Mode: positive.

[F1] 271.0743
152.0706 = 100 (C8H10NO2+ loss of C3H5NO2S); 271.0743 = 38 (C11H15N2O4S+ precursor); 176.0947 = 25 (C10H12N2O+•); 139.0499 = 21 (C6H7N2O2+ loss of C5H8O2S); 134.0603 = 18 (C8H8NO+ loss of C3H7NO3S); 227.0856 = 16 (C10H15N2O2S+ loss of CO2); 219.0760 = 16 (C11H11N2O3+ loss of H4OS); 150.0554 = 16 (C8H8NO2+ loss of C3H7NO2S); 70.0655 = 6 (C4H8N+); 237.0861 = 5 (C11H13N2O4+ loss of H2S)
Interpretation: Ion formula probably C11H15N2O4S+. Observed at 0.4 min.
Possible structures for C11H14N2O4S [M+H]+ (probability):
Cc1ncc(CO)c(C2NC(C(=O)O)CS2)c1O, p=0.33
not listed, p=0.67

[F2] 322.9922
109.0284 = 100 (C6H5O2+); 127.0389 = 91 (C6H7O3+ loss of H6O8P2); 207.0054 = 56; 98.9844 = 34 (H4O4P+); 81.0336 = 14 (C5H5O+); 225.0158 = 9 (C6H10O7P+ loss of H3PO4); 84.0446 = 5; 322.9910 = 5 (C6H13O11P2+ precursor); 84.0808 = 4; 130.0499 = 4
Interpretation: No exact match. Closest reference: Inositol 3,4-bisphosphate, O=P(O)(O)OC1C(O)C(O)C(O)C(O)C1OP(=O)(O)O ([M+H]+ 341.0033), shifted by -18.0106 (-H2O). That gives C6H13O11P2+. Treat the relationship as a lead only. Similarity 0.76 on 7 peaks. Observed at 0.5 min.

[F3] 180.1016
120.0806 = 100 (C8H10N+ loss of C2H4O2); 174.9844 = 40; 155.9743 = 3
Interpretation: C10H14NO2+; most likely C10H13NO2 as [M+H]+. No structure assigned. Observed at 1.3 min.
Possible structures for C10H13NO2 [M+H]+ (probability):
Methyl l-phenylalaninate, COC(=O)C(N)Cc1ccccc1, p=0.27
not listed, p=0.73

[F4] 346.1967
86.0964 = 100 (C5H12N+); 72.0809 = 22 (C4H10N+); 229.1177 = 20 (C10H17N2O4+ loss of C5H11NO2); 70.0654 = 14 (C4H8N+); 201.1225 = 7 (C9H17N2O3+ loss of C6H11NO3); 183.1127 = 5 (C9H15N2O2+ loss of C6H13NO4); 233.1124 = 5 (C9H17N2O5+ loss of C6H11NO); 84.0806 = 4 (C5H10N+); 197.9804 = 4; 129.1022 = 4
Interpretation: C15H28N3O6+; most likely C15H27N3O6 as [M+H]+. No structure assigned. Class: Polypeptides. Observed at 2.3 min.
Possible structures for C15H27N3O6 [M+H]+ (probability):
Ile-Asp-Val, CCC(C)C(N)C(=O)NC(CC(=O)O)C(=O)NC(C(=O)O)C(C)C, p=0.48
Leu-Asp-Val, CC(C)CC(N)C(=O)NC(CC(=O)O)C(=O)NC(C(=O)O)C(C)C, p=0.17
not listed, p=0.35

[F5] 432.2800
89.0596 = 100 (C4H9O2+); 133.0857 = 60 (C6H13O3+); 70.0653 = 20; 177.1121 = 16 (C8H17O4+); 56.0498 = 16; 86.0964 = 13; 104.0526 = 12; 84.0807 = 7; 415.2537 = 7 (C18H39O10+ loss of NH3); 129.1012 = 4
Interpretation: The ion is C18H42NO10+. Class: Organooxygen compounds. Observed at 2.7 min.

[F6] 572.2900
70.0654 = 100 (C4H8N+); 199.1075 = 31 (C9H15N2O3+); 227.1006 = 23; 129.1023 = 16 (C6H13N2O+); 86.0967 = 15 (C5H12N+); 72.0809 = 14 (C4H10N+); 84.0445 = 11 (C4H6NO+); 84.0808 = 11 (C5H10N+); 326.1704 = 9 (C15H24N3O5+); 249.0018 = 8
Interpretation: C25H42N5O10+; most likely C25H41N5O10 as [M+H]+. No structure assigned. Observed at 2.8 min.

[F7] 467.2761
313.2730 = 100 (C19H37O3+ loss of C3H7O5P); 155.0100 = 62 (C3H8O5P+); 85.0285 = 37 (C4H5O2+); 71.0856 = 25 (C5H11+); 81.0698 = 22 (C6H9+); 57.0703 = 21 (C4H9+); 98.9841 = 19 (H4O4P+); 95.0854 = 18 (C7H11+); 83.0855 = 18 (C6H11+); 85.1012 = 9 (C6H13+)
Interpretation: The ion is C22H44O8P+. Observed at 6.4 min.

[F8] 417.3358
109.1011 = 100 (C8H13+); 97.0646 = 49 (C6H9O+); 417.3374 = 45 (C27H45O3+ precursor); 109.0647 = 31 (C7H9O+); 81.0699 = 24 (C6H9+); 67.0544 = 11 (C5H7+); 69.0701 = 10 (C5H9+); 95.0852 = 9 (C7H11+); 273.2220 = 8 (C19H29O+ loss of C8H16O2); 271.2048 = 8 (C19H27O+ loss of C8H18O2)
Interpretation: The ion is C27H45O3+. Observed at 7.1 min.

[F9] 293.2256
293.2250 = 100 (C22H29+ precursor); 95.0855 = 19 (C7H11+ loss of C15H18); 81.0700 = 10 (C6H9+); 67.0543 = 8 (C5H7+); 109.1010 = 8 (C8H13+ loss of C14H16); 209.1323 = 7 (C16H17+ loss of C6H12); 93.0698 = 7 (C7H9+); 159.1169 = 5 (C12H15+ loss of C10H14); 111.8809 = 5; 251.1814 = 5
Interpretation: The ion is C22H29+. Observed at 7.3 min.
Possible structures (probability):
Desogestrel, C#CC1(O)CCC2C3CCC4=CCCCC4C3C(=C)CC21CC as [M+H-H2O]+, p=0.23
C#CC1(O)C(C)CC2C3CC=C4CC(O)CCC4(C)C3CCC21C as [M+H-2H2O]+, p=0.04
not listed, p=0.73

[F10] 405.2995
405.2993 = 100 (C25H41O4+ precursor); 313.2522 = 61 (C22H33O+ loss of C3H8O3); 133.1011 = 28 (C10H13+); 173.1322 = 25 (C13H17+); 131.0856 = 25 (C10H11+); 145.1009 = 24 (C11H13+); 121.1009 = 23 (C9H13+); 81.0699 = 23 (C6H9+); 201.1634 = 22 (C15H21+); 95.0852 = 22 (C7H11+)
Interpretation: The ion is C25H41O4+. Observed at 7.5 min.

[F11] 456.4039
85.0284 = 100 (C4H5O2+); 456.4047 = 52 (C27H54NO4+ precursor); 115.9644 = 12; 60.0811 = 12 (C3H10N+); 100.9415 = 6; 56.0756 = 5; 50.0371 = 5
Interpretation: The ion is C27H54NO4+. Class: Fatty Acyls. Observed at 8.2 min.

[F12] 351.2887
351.2893 = 100 (C22H39O3+ precursor); 333.2775 = 24 (C22H37O2+ loss of H2O); 149.1327 = 7 (C11H17+); 95.0855 = 7 (C7H11+); 69.0704 = 7 (C5H9+); 107.0852 = 6 (C8H11+); 258.9383 = 5; 246.0892 = 5; 117.1456 = 5
Interpretation: The ion is C22H39O3+. Observed at 8.5 min.
Possible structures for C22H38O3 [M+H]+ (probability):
3,4-Dimethyl-5-pentyl-2-furanundecanoic acid, CCCCCc1oc(CCCCCCCCCCC(=O)O)c(C)c1C, p=0.16
not listed, p=0.84

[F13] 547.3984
305.1377 = 100 (C17H21O5+); 193.0128 = 94 (C9H5O5+); 71.0858 = 37 (C5H11+); 57.0703 = 19 (C4H9+); 113.1328 = 6 (C8H17+); 383.2924 = 5; 244.0336 = 5; 166.7930 = 4
Interpretation: The ion is C33H55O6+. Observed at 10.1 min.

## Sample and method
Species: Mus musculus
Instrument: Q Exactive
Preparation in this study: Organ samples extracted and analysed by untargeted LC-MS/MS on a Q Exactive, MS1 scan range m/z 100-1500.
Material: lung
Sex: female
Dataset: ABX 3D Mouse Plates 22-28
